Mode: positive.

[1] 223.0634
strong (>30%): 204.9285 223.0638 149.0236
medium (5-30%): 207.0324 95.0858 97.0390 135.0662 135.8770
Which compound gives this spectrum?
No confident match or formula. Retention 35 s.

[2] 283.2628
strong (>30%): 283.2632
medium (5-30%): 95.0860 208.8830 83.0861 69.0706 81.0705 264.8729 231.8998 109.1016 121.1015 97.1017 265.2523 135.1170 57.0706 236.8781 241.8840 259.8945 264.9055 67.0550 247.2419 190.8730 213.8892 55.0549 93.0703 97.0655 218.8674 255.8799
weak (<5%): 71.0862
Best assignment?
Composition C18H35O2+; not identified further. Estimated probability 1.00. Retention 23 s.
Peaks: m/z 55.0549 C4H7+ | m/z 57.0706 C4H9+ | m/z 67.0550 C5H7+ | m/z 69.0706 C5H9+ | m/z 71.0862 C5H11+ | m/z 81.0705 C6H9+ | m/z 83.0861 C6H11+ | m/z 93.0703 C7H9+ | m/z 95.0860 C7H11+ | m/z 97.0655 C6H9O+ | m/z 97.1017 C7H13+ | m/z 109.1016 C8H13+ | m/z 121.1015 C9H13+ | m/z 135.1170 C10H15+ | m/z 247.2419 C18H31+ (loss of 2 H2O) | m/z 265.2523 C18H33O+ (loss of H2O) | m/z 283.2632 precursor

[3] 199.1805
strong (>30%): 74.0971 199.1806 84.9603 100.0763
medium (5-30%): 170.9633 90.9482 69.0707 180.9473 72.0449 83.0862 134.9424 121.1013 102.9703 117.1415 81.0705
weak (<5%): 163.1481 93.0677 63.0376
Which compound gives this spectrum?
Likely formula C11H22N2O ([M+H]+, ion C11H23N2O+). Likely class: Organic carbonic acids and derivatives. Estimated probability 0.95. Retention 58 s.
Chance of each structure for C11H22N2O [M+H]+: 0.30 3-cyclohexyl-1,1-diethylurea, CCN(CC)C(=O)NC1CCCCC1 | 0.70 not listed
Peaks: m/z 69.0707 C5H9+ | m/z 72.0449 C3H6NO+ | m/z 74.0971 C4H12N+ | m/z 81.0705 C6H9+ | m/z 83.0862 C6H11+ | m/z 100.0763 C5H10NO+ (loss of C6H13N) | m/z 121.1013 C9H13+ (loss of C2H10N2O) | m/z 199.1806 precursor

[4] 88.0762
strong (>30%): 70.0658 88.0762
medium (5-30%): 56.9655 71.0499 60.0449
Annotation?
Likely formula C4H9NO ([M+H]+, ion C4H10NO+). Estimated probability 0.92. Retention 223 s.
Peaks: m/z 60.0449 C2H6NO+ (loss of C2H4) | m/z 70.0658 C4H8N+ (loss of H2O) | m/z 71.0499 C4H7O+ (loss of NH3) | m/z 88.0762 precursor

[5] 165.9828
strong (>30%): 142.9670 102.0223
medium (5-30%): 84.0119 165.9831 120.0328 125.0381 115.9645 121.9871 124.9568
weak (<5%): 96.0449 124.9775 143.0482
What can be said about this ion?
No confident match or formula. Retention 634 s.

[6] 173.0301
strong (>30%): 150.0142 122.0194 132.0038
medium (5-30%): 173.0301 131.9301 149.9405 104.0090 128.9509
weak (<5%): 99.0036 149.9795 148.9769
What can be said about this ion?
Not annotated. Retention 659 s.

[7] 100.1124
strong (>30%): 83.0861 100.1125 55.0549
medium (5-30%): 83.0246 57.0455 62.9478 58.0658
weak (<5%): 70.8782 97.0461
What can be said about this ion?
Composition C6H14N+; not identified further. Likely class: Organonitrogen compounds. Estimated probability 0.92. Retention 630 s.
Peaks: m/z 55.0549 C4H7+ (loss of C2H7N) | m/z 58.0658 C3H8N+ (loss of C3H6) | m/z 83.0861 C6H11+ (loss of NH3) | m/z 100.1125 precursor

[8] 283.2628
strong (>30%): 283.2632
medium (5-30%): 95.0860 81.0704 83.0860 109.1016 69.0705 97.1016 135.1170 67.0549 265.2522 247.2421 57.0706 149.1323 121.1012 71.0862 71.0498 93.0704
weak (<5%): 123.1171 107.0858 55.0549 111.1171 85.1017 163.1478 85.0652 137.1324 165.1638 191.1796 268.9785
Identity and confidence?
Likely formula C18H34O2 ([M+H]+, ion C18H35O2+). Estimated probability 0.82. Retention 2 s.
Peaks: m/z 55.0549 C4H7+ | m/z 57.0706 C4H9+ | m/z 67.0549 C5H7+ | m/z 69.0705 C5H9+ | m/z 71.0498 C4H7O+ | m/z 71.0862 C5H11+ | m/z 81.0704 C6H9+ | m/z 83.0860 C6H11+ | m/z 85.0652 C5H9O+ | m/z 85.1017 C6H13+ | m/z 93.0704 C7H9+ | m/z 95.0860 C7H11+ | m/z 97.1016 C7H13+ | m/z 107.0858 C8H11+ | m/z 109.1016 C8H13+ | m/z 111.1171 C8H15+ | m/z 121.1012 C9H13+ | m/z 123.1171 C9H15+ | m/z 135.1170 C10H15+ | m/z 137.1324 C10H17+ | m/z 149.1323 C11H17+ | m/z 165.1638 C12H21+ | m/z 247.2421 C18H31+ (loss of 2 H2O) | m/z 283.2632 precursor

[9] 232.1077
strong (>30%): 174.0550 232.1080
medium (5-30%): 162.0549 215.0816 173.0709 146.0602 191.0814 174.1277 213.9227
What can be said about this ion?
Composition C12H14N3O2+; not identified further. Estimated probability 0.99. Retention 372 s.
Peaks: m/z 146.0602 C9H8NO+ (loss of C3H6N2O) | m/z 162.0549 C9H8NO2+ (loss of C3H6N2) | m/z 173.0709 C10H9N2O+ (loss of C2H5NO) | m/z 174.0550 C10H8NO2+ (loss of C2H6N2) | m/z 191.0814 C10H11N2O2+ (loss of C2H3N) | m/z 215.0816 C12H11N2O2+ (loss of NH3) | m/z 232.1080 precursor

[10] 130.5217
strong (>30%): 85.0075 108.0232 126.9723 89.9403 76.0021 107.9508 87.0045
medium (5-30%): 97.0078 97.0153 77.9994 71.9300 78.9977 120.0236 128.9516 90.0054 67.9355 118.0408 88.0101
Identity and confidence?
No confident match or formula. Retention 643 s.

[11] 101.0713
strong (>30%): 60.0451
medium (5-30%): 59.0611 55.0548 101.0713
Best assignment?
Composition C4H9N2O+; not identified further. Estimated probability 1.00. Retention 465 s.
Peaks: m/z 59.0611 C2H7N2+ (loss of C2H2O) | m/z 60.0451 C2H6NO+ (loss of C2H3N) | m/z 101.0713 precursor

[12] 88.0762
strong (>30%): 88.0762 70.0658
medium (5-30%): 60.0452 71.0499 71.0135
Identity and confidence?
Likely formula C4H9NO ([M+H]+, ion C4H10NO+). Estimated probability 0.97. Retention 262 s.
Chance of each structure for C4H9NO [M+H]+: 0.22 2-(1-Aziridinyl)ethanol, OCCN1CC1 | 0.06 pyrrolidin-3-ol, OC1CCNC1 | 0.05 3-aminobutan-2-one, CC(=O)C(C)N | 0.67 not listed
Peaks: m/z 60.0452 C2H6NO+ (loss of C2H4) | m/z 70.0658 C4H8N+ (loss of H2O) | m/z 71.0499 C4H7O+ (loss of NH3) | m/z 88.0762 precursor

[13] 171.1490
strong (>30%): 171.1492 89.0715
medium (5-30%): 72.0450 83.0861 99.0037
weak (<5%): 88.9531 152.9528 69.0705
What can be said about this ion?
Likely formula C9H18N2O ([M+H]+, ion C9H19N2O+). Estimated probability 0.90. Retention 97 s.
Chance of each structure for C9H18N2O [M+H]+: 0.34 3-Cyclohexyl-1,1-dimethylurea, CN(C)C(=O)NC1CCCCC1 | 0.66 not listed
Peaks: m/z 69.0705 C5H9+ | m/z 72.0450 C3H6NO+ (loss of C6H13N) | m/z 83.0861 C6H11+ (loss of C3H8N2O) | m/z 89.0715 C3H9N2O+ (loss of C6H10) | m/z 171.1492 precursor

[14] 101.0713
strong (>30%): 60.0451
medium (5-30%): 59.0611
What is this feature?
Composition C4H9N2O+; not identified further. Estimated probability 1.00. Retention 497 s.
Peaks: m/z 59.0611 C2H7N2+ (loss of C2H2O) | m/z 60.0451 C2H6NO+ (loss of C2H3N)

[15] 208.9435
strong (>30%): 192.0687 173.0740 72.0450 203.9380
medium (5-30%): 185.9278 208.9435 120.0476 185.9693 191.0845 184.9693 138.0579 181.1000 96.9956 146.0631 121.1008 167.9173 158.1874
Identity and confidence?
Unknown. Retention 211 s.

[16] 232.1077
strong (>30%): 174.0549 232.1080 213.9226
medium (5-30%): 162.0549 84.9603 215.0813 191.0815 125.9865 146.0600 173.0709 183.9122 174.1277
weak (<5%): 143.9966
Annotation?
Composition C12H14N3O2+; not identified further. Estimated probability 0.99. Retention 273 s.
Peaks: m/z 146.0600 C9H8NO+ (loss of C3H6N2O) | m/z 162.0549 C9H8NO2+ (loss of C3H6N2) | m/z 173.0709 C10H9N2O+ (loss of C2H5NO) | m/z 174.0549 C10H8NO2+ (loss of C2H6N2) | m/z 191.0815 C10H11N2O2+ (loss of C2H3N) | m/z 215.0813 C12H11N2O2+ (loss of NH3) | m/z 232.1080 precursor

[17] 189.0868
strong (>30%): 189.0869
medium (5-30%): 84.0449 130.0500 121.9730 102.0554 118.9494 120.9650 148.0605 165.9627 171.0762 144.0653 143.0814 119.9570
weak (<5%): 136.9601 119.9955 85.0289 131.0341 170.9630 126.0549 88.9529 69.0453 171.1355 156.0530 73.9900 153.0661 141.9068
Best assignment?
Likely formula C7H12N2O4 ([M+H]+, ion C7H13N2O4+). Likely class: Carboxylic acids and derivatives. Estimated probability 0.91. Retention 208 s.
Chance of each structure for C7H12N2O4 [M+H]+: 0.44 2-(1-aminoethylideneamino)pentanedioic acid, CC(N)=NC(CCC(=O)O)C(=O)O | 0.06 2-(ethyldiazenyl)pentanedioic acid, CCN=NC(CCC(=O)O)C(=O)O | 0.05 2-(methyliminomethylamino)pentanedioic acid, CN=CNC(CCC(=O)O)C(=O)O | 0.45 not listed
Peaks: m/z 69.0453 C3H5N2+ | m/z 84.0449 C4H6NO+ | m/z 85.0289 C4H5O2+ | m/z 102.0554 C4H8NO2+ (loss of C3H5NO2) | m/z 126.0549 C6H8NO2+ (loss of CH5NO2) | m/z 130.0500 C5H8NO3+ (loss of C2H5NO) | m/z 131.0341 C5H7O4+ (loss of C2H6N2) | m/z 143.0814 C6H11N2O2+ (loss of CH2O2) | m/z 144.0653 C6H10NO3+ (loss of CH3NO) | m/z 148.0605 C5H10NO4+ (loss of C2H3N) | m/z 153.0661 C7H9N2O2+ (loss of 2 H2O) | m/z 171.0762 C7H11N2O3+ (loss of H2O) | m/z 189.0869 precursor

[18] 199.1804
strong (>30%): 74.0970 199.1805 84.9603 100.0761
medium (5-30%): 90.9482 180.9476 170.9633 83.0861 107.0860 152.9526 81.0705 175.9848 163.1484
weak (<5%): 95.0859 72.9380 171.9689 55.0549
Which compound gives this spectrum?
Likely formula C11H22N2O ([M+H]+, ion C11H23N2O+). Likely class: Organic carbonic acids and derivatives. Estimated probability 0.95. Retention 100 s.
Chance of each structure for C11H22N2O [M+H]+: 0.30 3-cyclohexyl-1,1-diethylurea, CCN(CC)C(=O)NC1CCCCC1 | 0.70 not listed
Peaks: m/z 55.0549 C4H7+ | m/z 74.0970 C4H12N+ | m/z 81.0705 C6H9+ | m/z 83.0861 C6H11+ | m/z 95.0859 C7H11+ | m/z 100.0761 C5H10NO+ (loss of C6H13N) | m/z 107.0860 C8H11+ (loss of C3H12N2O) | m/z 199.1805 precursor

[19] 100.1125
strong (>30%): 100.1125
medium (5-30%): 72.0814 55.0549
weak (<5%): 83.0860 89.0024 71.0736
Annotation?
Likely formula C6H13N ([M+H]+, ion C6H14N+). Estimated probability 0.90. Retention 11 s.
Chance of each structure for C6H13N [M+H]+: 0.16 Hexamethyleneimine, C1CCCNCC1 | 0.08 CC1CCCCN1 | 0.76 not listed
Peaks: m/z 55.0549 C4H7+ (loss of C2H7N) | m/z 72.0814 C4H10N+ (loss of C2H4) | m/z 83.0860 C6H11+ (loss of NH3) | m/z 100.1125 precursor

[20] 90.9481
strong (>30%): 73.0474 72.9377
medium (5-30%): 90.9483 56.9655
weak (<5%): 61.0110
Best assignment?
Not annotated. Retention 82 s.

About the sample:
Acquired on: Q Exactive
Run type: blank
Method: C18 reversed phase UPLC, positive mode, Q Exactive
Project: Massive Cotton pos gutcontent faeces
